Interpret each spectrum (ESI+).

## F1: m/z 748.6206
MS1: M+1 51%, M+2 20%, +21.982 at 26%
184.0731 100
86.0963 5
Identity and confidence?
Level 3: PC O-34:0 | C42H86NO7P | [M+H]+. RT 13.3 min.
Peak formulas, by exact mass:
m/z 184.0731 C5H15NO4P+
m/z 86.0963 C5H12N+

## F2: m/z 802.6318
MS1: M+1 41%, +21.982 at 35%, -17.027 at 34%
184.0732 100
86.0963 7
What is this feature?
PC 37:1, C45H88NO8P, [M+H]+; phosphatidylcholine by its class-specific fragments. RT 13.3 min.
Peak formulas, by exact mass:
m/z 184.0732 C5H15NO4P+
m/z 86.0963 C5H12N+

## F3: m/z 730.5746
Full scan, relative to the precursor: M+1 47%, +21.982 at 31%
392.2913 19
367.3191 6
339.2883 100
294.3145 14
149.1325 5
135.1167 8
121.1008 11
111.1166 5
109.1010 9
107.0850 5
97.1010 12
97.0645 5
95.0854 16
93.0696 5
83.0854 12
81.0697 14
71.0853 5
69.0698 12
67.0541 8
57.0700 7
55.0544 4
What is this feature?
Ion formula C41H81NO7P+; adduct and structure open. Class: Glycerophospholipids. RT 13.4 min.
Peak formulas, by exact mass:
m/z 392.2913 C20H43NO4P+
m/z 367.3191 C23H43O3+
m/z 339.2883 C21H39O3+
m/z 294.3145 C20H40N+
m/z 149.1325 C11H17+
m/z 135.1167 C10H15+
m/z 121.1008 C9H13+
m/z 111.1166 C8H15+
m/z 109.1010 C8H13+
m/z 107.0850 C8H11+
m/z 97.1010 C7H13+
m/z 97.0645 C6H9O+
m/z 95.0854 C7H11+
m/z 93.0696 C7H9+
m/z 83.0854 C6H11+
m/z 81.0697 C6H9+
m/z 71.0853 C5H11+
m/z 69.0698 C5H9+
m/z 67.0541 C5H7+
m/z 57.0700 C4H9+
m/z 55.0544 C4H7+

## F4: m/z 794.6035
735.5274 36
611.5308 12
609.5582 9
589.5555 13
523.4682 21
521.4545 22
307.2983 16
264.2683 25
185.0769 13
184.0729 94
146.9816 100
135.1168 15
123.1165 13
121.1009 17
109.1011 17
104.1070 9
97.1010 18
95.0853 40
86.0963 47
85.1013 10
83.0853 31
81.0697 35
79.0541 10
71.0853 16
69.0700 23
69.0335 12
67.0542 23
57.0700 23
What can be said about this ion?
Ion formula C44H86NNaO7P+; adduct and structure open. Class: Glycerophospholipids. This ion alone may not settle the call. RT 13.4 min.
Peak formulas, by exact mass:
m/z 735.5274 C41H77NaO7P+ (C3H9N lost)
m/z 589.5555 C39H73O3+
m/z 523.4682 C31H64NaO4+
m/z 307.2983 C21H39O+
m/z 264.2683 C18H34N+
m/z 146.9816 C2H5NaO4P+
m/z 135.1168 C10H15+
m/z 123.1165 C9H15+
m/z 121.1009 C9H13+
m/z 109.1011 C8H13+
m/z 104.1070 C5H14NO+
m/z 97.1010 C7H13+
m/z 95.0853 C7H11+
m/z 86.0963 C5H12N+
m/z 85.1013 C6H13+
m/z 83.0853 C6H11+
m/z 81.0697 C6H9+
m/z 79.0541 C6H7+
m/z 71.0853 C5H11+
m/z 69.0700 C5H9+
m/z 69.0335 C4H5O+
m/z 67.0542 C5H7+
m/z 57.0700 C4H9+

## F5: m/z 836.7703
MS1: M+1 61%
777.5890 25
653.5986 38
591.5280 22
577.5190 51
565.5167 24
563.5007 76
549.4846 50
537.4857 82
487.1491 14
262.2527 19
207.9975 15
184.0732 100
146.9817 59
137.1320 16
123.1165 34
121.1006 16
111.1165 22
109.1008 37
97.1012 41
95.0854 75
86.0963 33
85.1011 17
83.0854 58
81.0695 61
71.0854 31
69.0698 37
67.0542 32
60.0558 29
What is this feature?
Precursor ion composition C52H102NO6+; no structure assigned. RT 13.4 min.
Peak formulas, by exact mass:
m/z 577.5190 C37H69O4+
m/z 565.5167 C36H69O4+
m/z 563.5007 C36H67O4+
m/z 549.4846 C35H65O4+
m/z 537.4857 C34H65O4+
m/z 262.2527 C18H32N+
m/z 184.0732 C9H12O4+•
m/z 137.1320 C10H17+
m/z 123.1165 C9H15+
m/z 121.1006 C9H13+
m/z 111.1165 C8H15+
m/z 109.1008 C8H13+
m/z 97.1012 C7H13+
m/z 95.0854 C7H11+
m/z 86.0963 C5H12N+
m/z 85.1011 C6H13+
m/z 83.0854 C6H11+
m/z 81.0695 C6H9+
m/z 71.0854 C5H11+
m/z 69.0698 C5H9+
m/z 67.0542 C5H7+

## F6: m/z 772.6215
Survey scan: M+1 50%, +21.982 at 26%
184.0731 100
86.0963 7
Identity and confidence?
ether phosphatidylcholine; PC O-36:2; C44H86NO7P; [M+H]+. Only the total of carbons and double bonds is known. RT 13.4 min.
Peak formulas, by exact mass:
m/z 184.0731 C5H15NO4P+
m/z 86.0963 C5H12N+

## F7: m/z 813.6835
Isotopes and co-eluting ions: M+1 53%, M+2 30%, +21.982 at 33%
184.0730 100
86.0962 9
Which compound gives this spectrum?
SM 42:2;O2, C47H93N2O6P, [M+H]+; sphingomyelin by its class-specific fragments. RT 13.5 min.
Peak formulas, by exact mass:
m/z 184.0730 C5H15NO4P+
m/z 86.0962 C5H12N+

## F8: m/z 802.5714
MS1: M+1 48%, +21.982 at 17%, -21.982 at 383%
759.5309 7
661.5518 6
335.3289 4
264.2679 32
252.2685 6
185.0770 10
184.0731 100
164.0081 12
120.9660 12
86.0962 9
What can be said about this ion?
Ion formula C45H82NNaO7P+; adduct and structure open. This ion alone may not settle the call. RT 13.6 min.
Peak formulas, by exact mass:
m/z 759.5309 C43H77NaO7P+ (C2H5N lost)
m/z 264.2679 C18H34N+
m/z 252.2685 C17H34N+
m/z 164.0081 C2H8NNaO4P+
m/z 86.0962 C5H12N+

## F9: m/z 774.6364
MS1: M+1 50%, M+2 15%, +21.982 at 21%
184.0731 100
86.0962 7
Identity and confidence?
ether phosphatidylcholine; PC O-36:1; C44H88NO7P; [M+H]+. RT 13.6 min.
Peak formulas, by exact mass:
m/z 184.0731 C5H15NO4P+
m/z 86.0962 C5H12N+

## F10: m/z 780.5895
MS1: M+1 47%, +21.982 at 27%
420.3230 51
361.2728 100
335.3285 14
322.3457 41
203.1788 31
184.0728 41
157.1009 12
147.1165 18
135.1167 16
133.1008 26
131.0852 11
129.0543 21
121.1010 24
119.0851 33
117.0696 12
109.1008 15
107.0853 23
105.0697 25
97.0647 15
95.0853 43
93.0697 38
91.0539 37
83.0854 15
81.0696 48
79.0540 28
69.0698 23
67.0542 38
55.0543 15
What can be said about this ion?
Ion formula C45H83NO7P+; adduct and structure open. Class: Glycerophospholipids. RT 13.6 min.
Peak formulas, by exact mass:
m/z 420.3230 C22H47NO4P+
m/z 361.2728 C23H37O3+
m/z 322.3457 C22H44N+
m/z 203.1788 C15H23+
m/z 184.0728 C5H15NO4P+
m/z 157.1009 C12H13+
m/z 147.1165 C11H15+
m/z 135.1167 C10H15+
m/z 133.1008 C10H13+
m/z 131.0852 C10H11+
m/z 129.0543 C6H9O3+
m/z 121.1010 C9H13+
m/z 119.0851 C9H11+
m/z 117.0696 C9H9+
m/z 109.1008 C8H13+
m/z 107.0853 C8H11+
m/z 105.0697 C8H9+
m/z 97.0647 C6H9O+
m/z 95.0853 C7H11+
m/z 93.0697 C7H9+
m/z 91.0539 C7H7+
m/z 83.0854 C6H11+
m/z 81.0696 C6H9+
m/z 79.0540 C6H7+
m/z 69.0698 C5H9+
m/z 67.0542 C5H7+
m/z 55.0543 C4H7+

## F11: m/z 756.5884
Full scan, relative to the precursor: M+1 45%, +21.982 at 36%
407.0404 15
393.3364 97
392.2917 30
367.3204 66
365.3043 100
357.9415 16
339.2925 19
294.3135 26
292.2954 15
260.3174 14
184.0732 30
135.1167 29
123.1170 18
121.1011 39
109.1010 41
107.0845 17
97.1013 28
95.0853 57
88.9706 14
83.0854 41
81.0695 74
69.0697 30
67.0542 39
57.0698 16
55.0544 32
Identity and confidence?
Ion formula C43H83NO7P+; adduct and structure open. Class: Glycerophospholipids. RT 13.6 min.
Peak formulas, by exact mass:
m/z 393.3364 C25H45O3+
m/z 392.2917 C20H43NO4P+
m/z 367.3204 C23H43O3+
m/z 365.3043 C23H41O3+
m/z 339.2925 C24H37N+•
m/z 184.0732 C5H15NO4P+
m/z 135.1167 C10H15+
m/z 123.1170 C9H15+
m/z 121.1011 C9H13+
m/z 109.1010 C8H13+
m/z 107.0845 C8H11+
m/z 97.1013 C7H13+
m/z 95.0853 C7H11+
m/z 83.0854 C6H11+
m/z 81.0695 C6H9+
m/z 69.0697 C5H9+
m/z 67.0542 C5H7+
m/z 57.0698 C4H9+
m/z 55.0544 C4H7+

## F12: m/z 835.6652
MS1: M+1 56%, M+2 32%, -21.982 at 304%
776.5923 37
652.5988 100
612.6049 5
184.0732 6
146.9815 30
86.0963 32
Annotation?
[M+Na]+ of SM 42:2;O2, C47H93N2O6P. RT 13.6 min.
Peak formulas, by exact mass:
m/z 776.5923 C44H84NNaO6P+ (C3H9N lost)
m/z 146.9815 C2H5NaO4P+
m/z 86.0963 C5H12N+

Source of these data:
Source: Homo sapiens
MS platform: Thermo Q Exactive Orbitrap
Material: lung cancer cells
Strain: A549
Method: reversed phase C18, positive mode
Genotype: wild type
Time: 24 hours
This injection: sample source: A549 cell line
Study: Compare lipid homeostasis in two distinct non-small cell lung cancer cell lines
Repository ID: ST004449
